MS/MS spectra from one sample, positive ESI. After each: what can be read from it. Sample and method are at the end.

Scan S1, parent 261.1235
68.050  2.7 / 70.066  68.0 "C4H8N+ (C10H9NO3 lost)" / 86.061  16.2 "C4H8NO+ (C10H9NO2 lost)" / 91.055  4.7 "C7H7+ (C7H10N2O3 lost)" /
98.060  19.6 "C5H8NO+ (C9H9NO2 lost)" / 107.049  24.5 "C7H7O+ (C7H10N2O2 lost)" / 113.071  4.1 "C5H9N2O+ (C9H8O2 lost)" / 114.055  14.7 "C5H8NO2+ (C9H9NO lost)" /
120.081  100.0 "C8H10N+ (C6H7NO3 lost)" / 125.071  3.9 / 131.049  4.0 / 136.076  76.6 "C8H10NO+ (C6H7NO2 lost)" /
147.044  3.9 / 154.074  5.8 / 155.082  13.6 "C7H11N2O2+ (C7H6O lost)" / 160.112  9.6 "C11H14N+ (C3H3NO3 lost)" /
170.069  5.2 / 170.096  5.5 "C12H12N+ (C2H5NO3 lost)" / 187.123  40.5 "C12H15N2+ (C2H2O3 lost)" / 188.107  9.2 "C12H14NO+ (C2H3NO2 lost)" /
195.092  2.8 / 215.118  53.0 "C13H15N2O+ (CH2O2 lost)" / 233.129  7.1 "C13H17N2O2+ (CO lost)" / 243.113  17.9 "C14H15N2O2+ (H2O lost)" /
261.124  55.9 "C14H17N2O3+ (precursor)"
Annotation: C14H17N2O3+; most likely C14H16N2O3 as [M+H]+. No structure assigned. Likely class: Carboxylic acids and derivatives. Eluted at 1.5 min.
Candidates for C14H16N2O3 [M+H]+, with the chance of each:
18% cyclo(-L-Phe-D-6-Hyp), O=C1C(Cc2ccccc2)N=C(O)C2(O)CCCN12
13% cyclo(Phe-4-Hyp), O=C1C(Cc2ccccc2)N=C(O)C2CC(O)CN12
13% cyclo(tyrosyl-prolyl), O=C1NC(Cc2ccc(O)cc2)C(=O)N2CCCC12
5% O=C1NC(Cc2ccccc2)C(=O)N2CCC(O)C12
4% 3S-hydroxylcyclo(S-Pro-S-Phe), O=C1NC(Cc2ccccc2)C(=O)N2C(O)CCC12
47% other

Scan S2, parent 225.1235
69.034  5.2 "C4H5O+ (C7H12N2O2 lost)" / 69.071  9.6 "C5H9+ (C6H8N2O3 lost)" / 84.045  3.3 / 84.081  4.6 "C5H10N+ (C6H7NO3 lost)" /
85.040  2.6 / 86.061  82.4 "C4H8NO+ (C7H9NO2 lost)" / 86.097  23.8 "C5H12N+ (C6H5NO3 lost)" / 96.081  16.0 "C6H10N+ (C5H7NO3 lost)" /
97.065  21.7 "C6H9O+ (C5H8N2O2 lost)" / 98.061  2.7 / 98.097  6.4 "C6H12N+ (C5H5NO3 lost)" / 112.040  4.4 "C5H6NO2+ (C6H11NO lost)" /
112.076  3.5 / 113.071  8.0 "C5H9N2O+ (C6H8O2 lost)" / 129.066  14.1 "C5H9N2O2+ (C6H8O lost)" / 130.050  11.3 "C5H8NO3+ (C6H9N lost)" /
141.066  29.7 "C6H9N2O2+ (C5H8O lost)" / 141.102  19.7 "C7H13N2O+ (C4H4O2 lost)" / 157.097  4.4 "C7H13N2O2+ (C4H4O lost)" / 164.107  4.1 "C10H14NO+ (CH3NO2 lost)" /
169.134  69.5 "C9H17N2O+ (C2O2 lost)" / 181.134  18.5 "C10H17N2O+ (CO2 lost)" / 182.118  4.4 "C10H16NO2+ (HNCO lost)" / 187.108  2.8 /
197.128  100.0 "C10H17N2O2+ (CO lost)"
Annotation: The ion is C11H17N2O3+. Eluted at 2.1 min.

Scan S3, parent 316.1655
69.071  11.5 / 74.097  6.9 / 86.097  40.1 "C5H12N+" / 87.055  7.4 /
99.055  6.6 / 120.080  5.6 "C8H10N+ (C9H12N2O3 lost)" / 127.123  8.6 "C7H15N2+ (C10H7NO3 lost)" / 130.065  33.4 "C9H8N+ (C8H14N2O3 lost)" /
132.044  7.5 "C8H6NO+ (C9H16N2O2 lost)" / 134.060  14.9 "C8H8NO+ (C9H14N2O2 lost)" / 146.060  33.2 "C9H8NO+ (C8H14N2O2 lost)" / 155.118  28.7 "C8H15N2O+ (C9H7NO2 lost)" /
157.076  57.8 "C10H9N2+ (C7H13NO3 lost)" / 158.060  47.7 "C10H8NO+ (C7H14N2O2 lost)" / 159.091  7.8 "C10H11N2+ (C7H11NO3 lost)" / 166.110  6.1 /
171.113  47.8 "C8H15N2O2+ (C9H7NO lost)" / 175.087  98.1 "C10H11N2O+ (C7H11NO2 lost)" / 183.112  19.9 "C9H15N2O2+ (C8H7NO lost)" / 185.071  17.3 "C11H9N2O+ (C6H13NO2 lost)" /
195.112  6.4 "C10H15N2O2+ (C7H7NO lost)" / 222.203  6.2 / 231.113  32.3 / 243.149  40.6 "C15H19N2O+ (C2H3NO2 lost)" /
270.160  48.8 "C16H20N3O+ (CH2O2 lost)" / 288.170  15.7 "C16H22N3O2+ (CO lost)" / 298.155  100.0 "C17H20N3O2+ (H2O lost)" / 316.167  28.1 "C17H22N3O3+ (precursor)"
Annotation: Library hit: C(C(C)C)C1NC(=O)C2CC3(O)c4ccccc4NC3N2C1=O; C17H21N3O3; [M+H]+. Stereochemistry is not determined. (Organoheterocyclic compounds > Indoles and derivatives). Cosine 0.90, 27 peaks. Eluted at 2.0 min.

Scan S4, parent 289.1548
70.066  6.7 "C4H8N+" / 74.097  2.2 / 118.065  3.9 / 121.065  2.3 /
121.076  4.9 "C7H9N2+ (C9H12O3 lost)" / 123.092  4.2 "C7H11N2+ (C9H10O3 lost)" / 135.080  2.0 / 147.092  2.0 /
149.107  11.9 "C9H13N2+ (C7H8O3 lost)" / 158.060  3.3 / 159.092  16.8 "C10H11N2+ (C6H10O3 lost)" / 160.076  2.5 /
164.107  3.8 / 175.087  4.8 "C10H11N2O+ (C6H10O2 lost)" / 177.102  36.2 "C10H13N2O+ (C6H8O2 lost)" / 215.118  7.9 "C13H15N2O+ (C3H6O2 lost)" /
227.119  4.5 "C14H15N2O+ (C2H6O2 lost)" / 241.133  2.1 / 243.148  4.4 / 253.134  30.8 "C16H17N2O+ (2 H2O lost)" /
271.110  3.8 / 271.144  100.0 "C16H19N2O2+ (H2O lost)" / 271.178  4.1 / 289.157  56.1 "C16H21N2O3+ (precursor)"
Annotation: The ion is C16H21N2O3+. Eluted at 1.9 min.

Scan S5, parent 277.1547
73.040  2.1 "C2H5N2O+" / 86.097  40.0 "C5H12N+ (C10H9NO3 lost)" / 91.055  2.6 "C7H7+ (C8H14N2O3 lost)" / 107.049  50.9 "C7H7O+ (C8H14N2O2 lost)" /
114.092  6.8 "C6H12NO+ (C9H9NO2 lost)" / 119.049  4.0 "C8H7O+ (C7H14N2O2 lost)" / 121.065  4.5 "C8H9O+ (C7H12N2O2 lost)" / 126.092  2.1 "C7H12NO+ (C8H9NO2 lost)" /
136.076  100.0 "C8H10NO+ (C7H11NO2 lost)" / 147.044  2.4 "C9H7O2+ (C6H14N2O lost)" / 171.113  28.5 "C8H15N2O2+ (C7H6O lost)" / 204.138  10.6 "C13H18NO+ (C2H3NO2 lost)" /
232.133  5.8 "C14H18NO2+ (CH3NO lost)" / 249.160  9.4 "C14H21N2O2+ (CO lost)" / 277.155  14.6 "C15H21N2O3+ (precursor)"
Annotation: [M+H]+, C15H20N2O3, C(C)(C)CC1NC(=O)C(Cc2ccc(O)cc2)NC1=O, Cyclo(Tyr-Leu) [level 2] Stereochemistry is not determined. (Carboxylic acids and derivatives). Eluted at 1.6 min.

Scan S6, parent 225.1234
58.066  4.6 "C3H8N+ (C8H9NO3 lost)" / 69.034  3.2 / 69.071  36.3 "C5H9+ (C6H8N2O3 lost)" / 84.045  4.2 "C4H6NO+ (C7H11NO2 lost)" /
84.081  8.3 "C5H10N+ (C6H7NO3 lost)" / 86.061  85.3 "C4H8NO+ (C7H9NO2 lost)" / 86.097  16.0 "C5H12N+ (C6H5NO3 lost)" / 96.081  16.8 "C6H10N+ (C5H7NO3 lost)" /
97.065  32.0 "C6H9O+ (C5H8N2O2 lost)" / 98.097  10.7 "C6H12N+ (C5H5NO3 lost)" / 101.071  2.6 / 112.039  3.3 /
112.076  6.7 "C6H10NO+ (C5H7NO2 lost)" / 113.071  3.8 / 129.066  84.5 "C5H9N2O2+ (C6H8O lost)" / 130.050  10.8 "C5H8NO3+ (C6H9N lost)" /
141.066  6.8 "C6H9N2O2+ (C5H8O lost)" / 141.102  24.6 "C7H13N2O+ (C4H4O2 lost)" / 153.066  4.9 "C7H9N2O2+ (C4H8O lost)" / 156.975  3.0 /
157.097  4.8 "C7H13N2O2+ (C4H4O lost)" / 169.134  84.1 "C9H17N2O+ (C2O2 lost)" / 178.957  2.7 / 181.134  14.4 "C10H17N2O+ (CO2 lost)" /
197.074  6.0 / 197.128  100.0 "C10H17N2O2+ (CO lost)" / 207.185  3.0 / 225.122  5.3 "C11H17N2O3+ (precursor)"
Annotation: The ion is C11H17N2O3+. Eluted at 2.0 min.

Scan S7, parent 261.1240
70.066  92.3 "C4H8N+ pyrrolinium (proline/pyrrolidine immonium)" / 91.055  3.3 / 98.060  22.8 "C5H8NO+ (C9H9NO2 lost)" / 107.049  26.7 "C7H7O+ hydroxybenzyl" /
113.071  3.7 "C5H9N2O+ (C9H8O2 lost)" / 118.065  2.2 / 119.049  4.6 "C8H7O+ (C6H10N2O2 lost)" / 120.081  15.8 /
136.076  100.0 "C8H10NO+ tyrosine immonium" / 147.044  4.1 "C9H7O2+ (C5H10N2O lost)" / 154.074  7.7 / 155.082  14.6 "C7H11N2O2+ (C7H6O lost)" /
167.064  7.1 / 187.123  5.7 / 188.107  4.6 "C12H14NO+ (C2H3NO2 lost)" / 198.055  3.0 /
215.118  9.4 / 216.103  2.3 / 226.086  2.4 / 233.129  6.5 "C13H17N2O2+ (CO lost)" /
243.113  8.4 / 261.125  42.5 "C14H17N2O3+ (precursor)"
Annotation: Level 2: cyclo(tyrosyl-prolyl) | C14H16N2O3 | [M+H]+ | O=C1C(Cc2ccc(O)cc2)N=C(O)C2CCCN12. Compound class: Carboxylic acids and derivatives. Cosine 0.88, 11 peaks. Eluted at 1.9 min.

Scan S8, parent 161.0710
106.065  28.7 "C7H8N+ (C2HNO lost)" / 132.068  8.7 "C8H8N2+•" / 133.076  73.4 "C8H9N2+ (CO lost)" / 134.060  4.3 "C8H8NO+ (HCN lost)" /
161.071  100.0 "C9H9N2O+ (precursor)"
Annotation: C9H9N2O+; most likely C9H8N2O as [M+H]+. No structure assigned. Eluted at 2.0 min.
Candidates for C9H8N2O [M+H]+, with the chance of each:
20% N-(1H-indol-3-yl)formamide, O=CNc1c[nH]c2ccccc12
4% 4-(1,3-oxazol-5-yl)aniline, Nc1ccc(-c2cnco2)cc1
76% other

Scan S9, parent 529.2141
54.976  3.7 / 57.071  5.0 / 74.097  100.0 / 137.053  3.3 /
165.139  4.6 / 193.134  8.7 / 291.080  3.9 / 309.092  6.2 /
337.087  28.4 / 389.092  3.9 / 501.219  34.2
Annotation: No confident match or formula. Eluted at 1.6 min.

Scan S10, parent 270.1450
69.071  9.4 "C5H9+" / 84.081  6.6 "C5H10N+ (C7H10N2O4 lost)" / 86.097  100.0 "C5H12N+ (C7H8N2O4 lost)" / 87.056  36.1 "C3H7N2O+ (C9H13NO3 lost)" /
88.040  8.3 "C3H6NO2+ (C9H14N2O2 lost)" / 95.061  8.3 "C5H7N2+ (C7H13NO4 lost)" / 96.045  3.4 / 100.040  4.5 "C4H6NO2+ (C8H14N2O2 lost)" /
105.070  5.0 "C8H9+ (C4H11N3O4 lost)" / 112.076  5.9 "C6H10NO+ (C6H10N2O3 lost)" / 112.112  7.4 "C7H14N+ (C5H6N2O4 lost)" / 125.071  9.2 "C6H9N2O+ (C6H11NO3 lost)" /
130.065  13.8 "C9H8N+ (C3H12N2O4 lost)" / 140.071  7.0 "C7H10NO2+ (C5H10N2O2 lost)" / 144.045  3.7 / 146.060  3.8 /
155.118  4.1 "C8H15N2O+ (C4H5NO3 lost)" / 156.102  85.9 "C8H14NO2+ (C4H6N2O2 lost)" / 158.060  6.4 "C10H8NO+ (C2H12N2O3 lost)" / 160.076  4.3 "C10H10NO+ (C2H10N2O3 lost)" /
183.113  6.0 "C9H15N2O2+ (C3H5NO2 lost)" / 197.071  4.5 / 224.082  49.5 / 225.067  4.4 /
236.070  3.3 / 242.092  21.0 / 247.027  5.6 / 253.120  18.3 "C12H17N2O4+ (NH3 lost)"
Annotation: The ion is C12H20N3O4+. Another ion of the same compound would help confirm this. Eluted at 1.7 min.

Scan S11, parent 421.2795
74.097  100.0 "C4H12N+" / 75.100  28.9 / 86.097  2.5 / 193.098  3.8 /
211.144  26.9 "C11H19N2O2+" / 293.880  2.1
Annotation: The ion is C22H37N4O4+. Likely class: Carboxylic acids and derivatives. Eluted at 1.5 min.
Candidates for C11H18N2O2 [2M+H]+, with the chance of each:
30% Cyclo(proline-leucine), CC(C)CC1NC(=O)C2CCCN2C1=O
70% other

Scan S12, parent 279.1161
84.045  5.7 "C4H6NO+ (C10H13NOS lost)" / 86.097  2.4 / 91.055  17.3 "C7H7+ (C7H12N2O2S lost)" / 120.081  5.9 "C8H10N+ (C6H9NO2S lost)" /
121.065  5.7 "C8H9O+ (C6H10N2OS lost)" / 130.065  5.2 "C9H8N+ (C5H11NO2S lost)" / 131.050  2.3 / 147.091  2.1 /
158.096  2.1 / 159.092  5.2 "C10H11N2+ (C4H8O2S lost)" / 175.087  16.9 "C10H11N2O+ (C4H8OS lost)" / 186.091  10.2 "C12H12NO+ (C2H7NOS lost)" /
203.118  16.1 "C12H15N2O+ (C2H4OS lost)" / 231.113  100.0 "C13H15N2O2+ (CH4S lost)" / 234.160  3.2 / 262.060  2.4 /
279.117  2.9 "C14H19N2O2S+ (precursor)"
Annotation: C14H19N2O2S+; most likely C14H18N2O2S as [M+H]+. No structure assigned. Likely class: Carboxylic acids and derivatives. Eluted at 2.1 min.
Candidates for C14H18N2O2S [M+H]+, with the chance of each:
21% 3-benzyl-6-(2-methylsulfanylethyl)piperazine-2,5-dione, CSCCC1NC(=O)C(Cc2ccccc2)NC1=O (in silico)
79% other

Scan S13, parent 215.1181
68.050  3.0 / 70.066  4.0 "C4H8N+ (C9H7NO lost)" / 86.097  2.3 / 91.055  3.3 /
130.065  8.7 "C9H8N+ (C4H7NO lost)" / 151.087  2.7 / 160.112  12.0 "C11H14N+ (C2HNO lost)" / 169.076  2.3 /
170.079  2.0 / 170.096  11.3 "C12H12N+ (CH3NO lost)" / 187.123  100.0 "C12H15N2+ (CO lost)" / 188.071  3.2 /
197.071  5.3 / 215.118  54.8 "C13H15N2O+ (precursor)"
Annotation: The ion is C13H15N2O+. Eluted at 2.0 min.

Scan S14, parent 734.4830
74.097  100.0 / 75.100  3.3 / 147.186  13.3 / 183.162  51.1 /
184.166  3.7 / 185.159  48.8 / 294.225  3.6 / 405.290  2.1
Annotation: No confident match or formula. Eluted at 1.7 min.

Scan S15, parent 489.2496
66.895  3.2 / 70.066  61.2 "C4H8N+" / 74.097  5.3 "C4H12N+" / 98.060  3.0 /
120.081  34.2 "C8H10N+" / 134.040  3.2 / 154.073  8.9 / 217.134  10.4 "C13H17N2O+" /
245.128  100.0 "C14H17N2O2+" / 303.302  3.4 / 303.337  5.1 / 471.449  3.6
Annotation: The ion is C28H33N4O4+. Likely class: Carboxylic acids and derivatives. Eluted at 1.9 min.

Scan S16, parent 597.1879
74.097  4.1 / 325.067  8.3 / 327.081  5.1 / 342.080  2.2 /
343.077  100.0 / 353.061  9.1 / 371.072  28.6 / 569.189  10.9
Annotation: Unassigned. Eluted at 1.8 min.

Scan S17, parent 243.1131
68.050  2.3 / 70.066  6.8 "C4H8N+ (C10H7NO2 lost)" / 91.055  9.4 "C7H7+ (C7H8N2O2 lost)" / 103.055  2.2 /
114.055  4.9 "C5H8NO2+ (C9H7N lost)" / 124.063  2.5 / 131.049  2.9 / 151.050  11.5 "C7H7N2O2+ (C7H8 lost)" /
152.058  78.3 "C7H8N2O2+•" / 160.112  43.2 "C11H14N+ (C3HNO2 lost)" / 170.096  16.4 "C12H12N+ (C2H3NO2 lost)" / 187.123  100.0 "C12H15N2+ (C2O2 lost)" /
195.092  5.0 "C13H11N2+ (CH4O2 lost)" / 197.107  5.9 "C13H13N2+ (CH2O2 lost)" / 215.118  57.6 "C13H15N2O+ (CO lost)" / 243.113  44.0 "C14H15N2O2+ (precursor)"
Annotation: The ion is C14H15N2O2+. Eluted at 1.5 min.

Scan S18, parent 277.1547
69.070  3.1 / 84.045  23.6 "C4H6NO+ (C11H15NO2 lost)" / 86.060  5.3 "C4H8NO+ (C11H13NO2 lost)" / 86.097  50.6 "C5H12N+ (C10H9NO3 lost)" /
91.055  2.9 / 107.049  27.2 "C7H7O+ (C8H14N2O2 lost)" / 113.071  3.4 / 114.092  5.0 "C6H12NO+ (C9H9NO2 lost)" /
119.049  4.5 "C8H7O+ (C7H14N2O2 lost)" / 120.081  52.2 "C8H10N+ (C7H11NO3 lost)" / 121.065  11.5 "C8H9O+ (C7H12N2O2 lost)" / 126.092  2.8 /
136.076  100.0 "C8H10NO+ (C7H11NO2 lost)" / 150.066  2.0 / 164.107  5.4 "C10H14NO+ (C5H7NO2 lost)" / 166.086  20.8 "C9H12NO2+ (C6H9NO lost)" /
171.113  10.1 "C8H15N2O2+ (C7H6O lost)" / 178.061  2.1 / 186.091  2.4 / 204.138  33.2 "C13H18NO+ (C2H3NO2 lost)" /
231.113  10.0 "C13H15N2O2+ (C2H6O lost)" / 232.133  4.9 "C14H18NO2+ (CH3NO lost)" / 249.160  15.9 "C14H21N2O2+ (CO lost)" / 277.154  15.0 "C15H21N2O3+ (precursor)"
Annotation: The ion is C15H21N2O3+. Likely class: Carboxylic acids and derivatives. Eluted at 1.7 min.

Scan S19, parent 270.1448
69.071  4.9 "C5H9+" / 86.097  100.0 "C5H12N+ (C7H8N2O4 lost)" / 87.056  32.6 "C3H7N2O+ (C9H13NO3 lost)" / 88.040  9.5 "C3H6NO2+ (C9H14N2O2 lost)" /
100.040  3.6 / 128.107  4.2 "C7H14NO+ (C5H6N2O3 lost)" / 138.091  3.4 / 156.102  76.0 "C8H14NO2+ (C4H6N2O2 lost)" /
183.113  7.8 "C9H15N2O2+ (C3H5NO2 lost)" / 184.097  2.9 / 193.097  2.0 / 220.114  2.6 /
225.124  2.9 / 253.118  20.5 "C12H17N2O4+ (NH3 lost)"
Annotation: The ion is C12H20N3O4+. Likely class: Carboxylic acids and derivatives. Eluted at 2.0 min.

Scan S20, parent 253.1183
69.071  6.3 "C5H9+ (C7H8N2O4 lost)" / 86.097  100.0 "C5H12N+ (C7H5NO4 lost)" / 88.040  6.4 "C3H6NO2+ (C9H11NO2 lost)" / 100.040  3.1 /
110.060  4.1 "C6H8NO+ (C6H9NO3 lost)" / 110.096  3.1 / 128.107  6.6 "C7H14NO+ (C5H3NO3 lost)" / 136.039  2.1 /
138.091  4.3 "C8H12NO+ (C4H5NO3 lost)" / 144.044  6.2 "C9H6NO+ (C3H11NO3 lost)" / 155.118  2.5 / 156.102  58.7 "C8H14NO2+ (C4H3NO2 lost)" /
183.113  4.9 "C9H15N2O2+ (C3H2O2 lost)" / 208.108  4.8 / 225.102  2.0
Annotation: The ion is C12H17N2O4+. Likely class: Carboxylic acids and derivatives. Eluted at 1.7 min.

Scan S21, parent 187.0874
118.967  1.5 / 119.976  1.3 / 142.065  1.6 / 144.081  48.2 "C10H10N+ (HNCO lost)" /
160.112  3.6 / 169.076  1.4 / 170.060  56.9 "C11H8NO+ (NH3 lost)" / 170.094  2.0 /
187.087  100.0 "C11H11N2O+ (precursor)"
Annotation: C11H11N2O+; most likely C11H10N2O as [M+H]+. No structure assigned. Eluted at 1.9 min.
Candidates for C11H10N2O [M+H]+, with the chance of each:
11% 3,9-dihydro-2H-pyrido[3,4-b]indol-1-ol, OC1=c2[nH]c3ccccc3c2=CCN1
3% 1,2,4,9-tetrahydropyrido[3,4-b]indol-3-one, O=C1Cc2c([nH]c3ccccc23)CN1
86% other

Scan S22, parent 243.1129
68.050  2.1 / 70.066  3.4 / 91.055  9.2 "C7H7+ (C7H8N2O2 lost)" / 96.045  2.1 /
103.055  2.4 / 114.055  4.2 "C5H8NO2+ (C9H7N lost)" / 124.063  2.6 / 151.050  6.6 "C7H7N2O2+ (C7H8 lost)" /
152.058  45.6 "C7H8N2O2+•" / 160.112  43.0 "C11H14N+ (C3HNO2 lost)" / 170.096  17.5 "C12H12N+ (C2H3NO2 lost)" / 187.123  100.0 "C12H15N2+ (C2O2 lost)" /
197.107  6.0 "C13H13N2+ (CH2O2 lost)" / 215.118  50.2 "C13H15N2O+ (CO lost)" / 243.113  23.0 "C14H15N2O2+ (precursor)"
Annotation: The ion is C14H15N2O2+. Eluted at 1.8 min.

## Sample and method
Organism or sample type: Bacillus subtilis
Study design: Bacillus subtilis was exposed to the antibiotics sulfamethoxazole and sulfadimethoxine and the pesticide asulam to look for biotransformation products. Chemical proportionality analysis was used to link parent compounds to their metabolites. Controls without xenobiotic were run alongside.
Sample: treatment: untreated control
Data set: ChemProp2-Xenobiotic Metabolism
